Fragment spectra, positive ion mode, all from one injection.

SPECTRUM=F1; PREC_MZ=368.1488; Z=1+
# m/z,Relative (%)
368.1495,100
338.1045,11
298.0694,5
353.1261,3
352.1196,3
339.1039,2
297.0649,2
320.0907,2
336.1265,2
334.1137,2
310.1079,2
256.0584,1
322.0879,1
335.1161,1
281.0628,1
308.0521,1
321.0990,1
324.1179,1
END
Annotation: Ion C21H22NO5+, likely [M+H]+ of C21H21NO5; structure open. RT = 7.7 min.
Assigned peaks: m/z 368.1495 C21H22NO5+ (precursor); m/z 352.1196 C20H18NO5+ (loss of CH4); m/z 338.1045 C19H16NO5+ (loss of C2H6); m/z 320.0907 C19H14NO4+ (loss of C2H8O); m/z 310.1079 C18H16NO4+ (loss of C3H6O); m/z 298.0694 C16H12NO5+ (loss of C5H10); m/z 256.0584 C14H10NO4+ (loss of C7H12O)

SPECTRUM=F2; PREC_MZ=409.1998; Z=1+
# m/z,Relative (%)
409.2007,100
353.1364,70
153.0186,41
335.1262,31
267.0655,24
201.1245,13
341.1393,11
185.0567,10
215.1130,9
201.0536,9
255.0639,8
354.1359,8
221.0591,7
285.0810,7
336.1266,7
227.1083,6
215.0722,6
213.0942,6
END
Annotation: Ion C25H29O5+, likely [M+H]+ of C25H28O5; structure open. RT = 7.7 min.
Chance of each structure for C25H28O5 [M+H]+: Abyssinone V, CC(C)=CCc1cc(C2CC(=O)c3c(O)cc(O)cc3O2)cc(CC=C(C)C)c1O (36%); CC(C)=CCc1cc(C2CC(=O)c3c(O)cc(O)cc3O2)cc2c1OC(C)(C)CC2 (5%); something else (59%)
Assigned peaks: m/z 409.2007 C25H29O5+ (precursor); m/z 353.1364 C21H21O5+ (loss of C4H8); m/z 341.1393 C20H21O5+ (loss of C5H8); m/z 335.1262 C21H19O4+ (loss of C4H10O); m/z 267.0655 C16H11O4+ (loss of C9H18O); m/z 255.0639 C15H11O4+ (loss of C10H18O); m/z 227.1083 C15H15O2+ (loss of C10H14O3); m/z 221.0591 C15H9O2+ (loss of C10H20O3); m/z 201.0536 C12H9O3+; m/z 153.0186 C7H5O4+

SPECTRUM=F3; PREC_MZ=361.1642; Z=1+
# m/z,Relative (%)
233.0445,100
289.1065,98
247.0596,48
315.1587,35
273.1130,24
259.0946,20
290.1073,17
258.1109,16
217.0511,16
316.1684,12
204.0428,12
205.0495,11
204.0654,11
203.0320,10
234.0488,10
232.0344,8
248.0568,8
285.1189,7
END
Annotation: Ion C20H25O6+, likely [M+H]+ of C20H24O6; structure open. RT = 5.0 min.
Assigned peaks: m/z 315.1587 C19H23O4+ (loss of CH2O2); m/z 289.1065 C16H17O5+ (loss of C4H8O); m/z 273.1130 C16H17O4+ (loss of C4H8O2); m/z 259.0946 C15H15O4+ (loss of C5H10O2); m/z 247.0596 C13H11O5+ (loss of C7H14O); m/z 233.0445 C12H9O5+ (loss of C8H16O); m/z 217.0511 C12H9O4+ (loss of C8H16O2); m/z 205.0495 C11H9O4+ (loss of C9H16O2); m/z 203.0320 C11H7O4+ (loss of C9H18O2)

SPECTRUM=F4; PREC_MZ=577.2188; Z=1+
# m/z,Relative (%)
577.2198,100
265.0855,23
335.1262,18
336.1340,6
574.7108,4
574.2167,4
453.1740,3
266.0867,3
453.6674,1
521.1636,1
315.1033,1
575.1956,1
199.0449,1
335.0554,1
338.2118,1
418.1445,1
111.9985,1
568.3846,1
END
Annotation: Ion C34H34NaO7+, likely [M+Na]+ of C34H34O7; structure open. Likely class: Coumarins and derivatives. RT = 9.6 min.
Chance of each structure for C34H34O7 [M+Na]+: C=CC(C)(C)c1c2c3c(c4ccc(=O)oc14)OC(C)(C=Cc1c(OC)ccc4ccc(=O)oc14)CC3CC(C)(C)O2 (12%); C=CC(C)(C)c1c2c3c(c4ccc(=O)oc14)OC(C)(C=Cc1cc4ccc(=O)oc4cc1OC)CC3CC(C)(C)O2 (in silico) (7%); something else (81%)
Assigned peaks: m/z 577.2198 C34H34NaO7+ (precursor); m/z 315.1033 C21H15O3+

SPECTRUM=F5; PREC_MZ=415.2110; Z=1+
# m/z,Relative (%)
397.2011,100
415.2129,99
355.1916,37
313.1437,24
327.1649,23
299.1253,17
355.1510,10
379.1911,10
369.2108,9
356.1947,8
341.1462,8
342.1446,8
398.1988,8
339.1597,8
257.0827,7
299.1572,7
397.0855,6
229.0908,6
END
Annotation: Ion C24H31O6+, likely [M+H]+ of C24H30O6; structure open. RT = 7.5 min.
Assigned peaks: m/z 415.2129 C24H31O6+ (precursor); m/z 397.2011 C24H29O5+ (loss of H2O); m/z 379.1911 C24H27O4+ (loss of 2 H2O); m/z 355.1916 C22H27O4+ (loss of C2H4O2); m/z 355.1510 C21H23O5+ (loss of C3H8O); m/z 339.1597 C21H23O4+ (loss of C3H8O2); m/z 313.1437 C19H21O4+ (loss of C5H10O2); m/z 299.1253 C18H19O4+ (loss of C6H12O2); m/z 257.0827 C15H13O4+ (loss of C9H18O2)

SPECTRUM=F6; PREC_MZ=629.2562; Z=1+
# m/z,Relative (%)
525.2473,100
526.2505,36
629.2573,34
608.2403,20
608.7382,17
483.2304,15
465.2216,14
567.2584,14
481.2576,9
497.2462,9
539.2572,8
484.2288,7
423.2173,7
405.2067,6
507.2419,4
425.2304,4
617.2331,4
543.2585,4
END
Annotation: Ion C31H42NaO12+, likely [M+Na]+ of C31H42O12; structure open. RT = 3.8 min.
Assigned peaks: m/z 629.2573 C31H42NaO12+ (precursor); m/z 567.2584 C30H40NaO9+ (loss of CH2O3); m/z 539.2572 C29H40NaO8+ (loss of C2H2O4); m/z 497.2462 C27H38NaO7+ (loss of C4H4O5); m/z 483.2304 C26H36NaO7+ (loss of C5H6O5); m/z 465.2216 C26H34NaO6+ (loss of C5H8O6)

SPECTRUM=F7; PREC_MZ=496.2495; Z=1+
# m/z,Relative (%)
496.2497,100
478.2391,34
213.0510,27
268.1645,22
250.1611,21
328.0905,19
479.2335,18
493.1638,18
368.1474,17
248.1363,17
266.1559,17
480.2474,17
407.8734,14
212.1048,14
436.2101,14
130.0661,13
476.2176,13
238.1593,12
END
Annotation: Formula C25H30FN7O3 ([M+H]+), rings plus double bonds: 14. No structure assigned. RT = 7.3 min.
Assigned peaks: m/z 496.2497 C25H31FN7O3+ (precursor); m/z 478.2391 C25H29FN7O2+ (loss of H2O); m/z 268.1645 C13H22N3O3+

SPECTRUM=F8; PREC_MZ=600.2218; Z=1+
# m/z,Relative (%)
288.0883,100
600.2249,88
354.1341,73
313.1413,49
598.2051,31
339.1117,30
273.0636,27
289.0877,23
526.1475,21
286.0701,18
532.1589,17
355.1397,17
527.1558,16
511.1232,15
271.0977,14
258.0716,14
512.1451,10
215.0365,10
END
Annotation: Ion C34H34NO9+, likely [M+H]+ of C34H33NO9; structure open. RT = 8.2 min.
Assigned peaks: m/z 600.2249 C34H34NO9+ (precursor); m/z 532.1589 C29H26NO9+ (loss of C5H8); m/z 526.1475 C30H24NO8+ (loss of C4H10O); m/z 354.1341 C20H20NO5+; m/z 313.1413 C19H21O4+; m/z 288.0883 C15H14NO5+; m/z 286.0701 C15H12NO5+; m/z 271.0977 C16H15O4+

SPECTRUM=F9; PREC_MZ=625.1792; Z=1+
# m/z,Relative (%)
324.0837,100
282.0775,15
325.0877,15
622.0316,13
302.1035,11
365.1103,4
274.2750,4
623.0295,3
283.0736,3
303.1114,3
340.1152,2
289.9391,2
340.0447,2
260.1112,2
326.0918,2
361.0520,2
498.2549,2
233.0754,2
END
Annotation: Ion formula C32H30N2NaO10+; adduct and structure open. RT = 5.3 min.
Assigned peaks: m/z 302.1035 C16H16NO5+

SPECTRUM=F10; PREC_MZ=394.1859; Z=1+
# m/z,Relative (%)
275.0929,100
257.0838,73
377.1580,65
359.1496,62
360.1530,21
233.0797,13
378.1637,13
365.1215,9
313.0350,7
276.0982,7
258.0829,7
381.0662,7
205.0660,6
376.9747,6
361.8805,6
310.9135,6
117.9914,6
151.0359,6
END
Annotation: Ion C20H28NO7+, likely [M+NH4]+ of C20H24O7; structure open. RT = 6.4 min.
Chance of each structure for C20H24O7 [M+NH4]+: Grandmarin isovalerate, COc1cc2c(c3oc(=O)ccc13)C(O)C(OC(=O)CC(C)C)C(C)(C)O2 (6%); COc1ccc2ccc(=O)oc2c1C1OC1C(C)(O)COC(=O)CC(C)C (4%); something else (90%)
Assigned peaks: m/z 377.1580 C20H25O7+ (loss of NH3); m/z 359.1496 C20H23O6+ (loss of H2O + NH3); m/z 275.0929 C15H15O5+ (loss of C5H13NO2); m/z 233.0797 C13H13O4+ (loss of C7H15NO3); m/z 205.0660 C15H9O+ (loss of C5H19NO6)

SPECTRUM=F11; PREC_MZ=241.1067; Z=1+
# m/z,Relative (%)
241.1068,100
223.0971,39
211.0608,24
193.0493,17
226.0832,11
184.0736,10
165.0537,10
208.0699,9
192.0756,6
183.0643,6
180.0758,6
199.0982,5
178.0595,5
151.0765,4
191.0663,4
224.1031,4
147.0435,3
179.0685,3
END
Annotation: Ion formula C12H17O5+; adduct and structure open. RT = 3.8 min.
Assigned peaks: m/z 241.1068 C12H17O5+ (precursor); m/z 223.0971 C12H15O4+ (loss of H2O); m/z 211.0608 C10H11O5+ (loss of C2H6); m/z 193.0493 C10H9O4+ (loss of C2H8O); m/z 183.0643 C9H11O4+ (loss of C3H6O); m/z 179.0685 C10H11O3+ (loss of C2H6O2); m/z 165.0537 C9H9O3+ (loss of C3H8O2); m/z 151.0765 C9H11O2+ (loss of C3H6O3); m/z 147.0435 C9H7O2+ (loss of C3H10O3)

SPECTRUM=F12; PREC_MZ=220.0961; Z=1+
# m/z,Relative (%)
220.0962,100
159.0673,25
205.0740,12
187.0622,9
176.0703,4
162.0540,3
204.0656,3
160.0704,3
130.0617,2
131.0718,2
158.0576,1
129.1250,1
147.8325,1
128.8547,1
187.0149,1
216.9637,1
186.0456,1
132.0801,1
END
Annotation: Ion formula C12H14NO3+; adduct and structure open. RT = 3.8 min.
Assigned peaks: m/z 220.0962 C12H14NO3+ (precursor); m/z 204.0656 C11H10NO3+ (loss of CH4); m/z 176.0703 C10H10NO2+ (loss of C2H4O); m/z 162.0540 C9H8NO2+ (loss of C3H6O)

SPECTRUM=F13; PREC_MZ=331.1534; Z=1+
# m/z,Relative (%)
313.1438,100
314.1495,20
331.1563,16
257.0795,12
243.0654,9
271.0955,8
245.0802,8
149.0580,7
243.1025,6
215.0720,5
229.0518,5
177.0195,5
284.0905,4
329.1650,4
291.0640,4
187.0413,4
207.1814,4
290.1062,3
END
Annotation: Ion C19H23O5+, likely [M+H]+ of C19H22O5; structure open. RT = 6.2 min.
Assigned peaks: m/z 331.1563 C19H23O5+ (precursor); m/z 313.1438 C19H21O4+ (loss of H2O); m/z 271.0955 C16H15O4+ (loss of C3H8O); m/z 257.0795 C15H13O4+ (loss of C4H10O); m/z 245.0802 C14H13O4+ (loss of C5H10O); m/z 243.1025 C15H15O3+ (loss of C4H8O2); m/z 243.0654 C14H11O4+ (loss of C5H12O); m/z 215.0720 C13H11O3+ (loss of C6H12O2); m/z 177.0195 C9H5O4+ (loss of C10H18O)

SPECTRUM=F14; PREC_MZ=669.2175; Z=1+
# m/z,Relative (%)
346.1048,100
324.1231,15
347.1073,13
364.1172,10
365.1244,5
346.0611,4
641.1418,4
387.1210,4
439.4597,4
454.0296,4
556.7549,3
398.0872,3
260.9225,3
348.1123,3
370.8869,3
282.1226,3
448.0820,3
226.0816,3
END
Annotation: Ion formula C38H34N2NaO8+; adduct and structure open. RT = 6.9 min

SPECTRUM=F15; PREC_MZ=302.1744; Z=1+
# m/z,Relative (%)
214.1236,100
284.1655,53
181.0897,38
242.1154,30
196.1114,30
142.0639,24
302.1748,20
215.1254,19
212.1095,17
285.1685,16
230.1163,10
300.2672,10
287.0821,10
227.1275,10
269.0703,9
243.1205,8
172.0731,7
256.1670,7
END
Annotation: Ion C18H24NO3+, likely [M+H]+ of C18H23NO3; structure open. Likely class: Indoles and derivatives. RT = 4.5 min.
Assigned peaks: m/z 302.1748 C18H24NO3+ (precursor); m/z 284.1655 C18H22NO2+ (loss of H2O); m/z 256.1670 C17H22NO+ (loss of CH2O2); m/z 242.1154 C15H16NO2+ (loss of C3H8O); m/z 230.1163 C14H16NO2+ (loss of C4H8O); m/z 214.1236 C14H16NO+ (loss of C4H8O2); m/z 196.1114 C14H14N+ (loss of C4H10O3); m/z 142.0639 C10H8N+ (loss of C8H16O3)

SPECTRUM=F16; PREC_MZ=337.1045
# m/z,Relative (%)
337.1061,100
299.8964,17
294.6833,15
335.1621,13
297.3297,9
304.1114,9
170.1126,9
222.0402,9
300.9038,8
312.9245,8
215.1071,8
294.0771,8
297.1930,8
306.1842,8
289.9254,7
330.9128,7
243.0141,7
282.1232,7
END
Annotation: No confident match or formula. RT = 8.5 min

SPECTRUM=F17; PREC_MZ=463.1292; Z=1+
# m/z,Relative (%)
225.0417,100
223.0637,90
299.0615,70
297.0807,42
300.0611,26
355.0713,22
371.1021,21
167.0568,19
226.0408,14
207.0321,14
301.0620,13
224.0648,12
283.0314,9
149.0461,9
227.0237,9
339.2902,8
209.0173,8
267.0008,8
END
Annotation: Ion formula C23H22F3N2O3S+; adduct and structure open. RT = 9.1 min

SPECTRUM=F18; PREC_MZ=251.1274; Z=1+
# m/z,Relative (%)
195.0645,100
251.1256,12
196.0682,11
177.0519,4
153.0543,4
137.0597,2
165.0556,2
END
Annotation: Ion C14H19O4+, likely [M+H]+ of C14H18O4; structure open. RT = 6.1 min.
Assigned peaks: m/z 251.1256 C14H19O4+ (precursor); m/z 195.0645 C10H11O4+ (loss of C4H8)

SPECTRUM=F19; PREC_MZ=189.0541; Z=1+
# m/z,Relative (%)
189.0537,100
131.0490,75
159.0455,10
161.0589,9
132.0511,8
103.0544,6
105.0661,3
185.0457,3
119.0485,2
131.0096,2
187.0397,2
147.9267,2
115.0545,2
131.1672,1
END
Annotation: Ion formula C11H9O3+; adduct and structure open. Possibly formed in the source. RT = 6.3 min.
Assigned peaks: m/z 189.0537 C11H9O3+ (precursor); m/z 161.0589 C10H9O2+ (loss of CO); m/z 131.0490 C9H7O+ (loss of C2H2O2); m/z 103.0544 C8H7+ (loss of C3H2O3)

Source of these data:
Source: Citrus sinensis
Mass spectrometer: maXis 4G
Preparation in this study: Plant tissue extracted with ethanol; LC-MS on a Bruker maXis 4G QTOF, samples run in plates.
Material: Roots
Strain: Hamlin
Dataset: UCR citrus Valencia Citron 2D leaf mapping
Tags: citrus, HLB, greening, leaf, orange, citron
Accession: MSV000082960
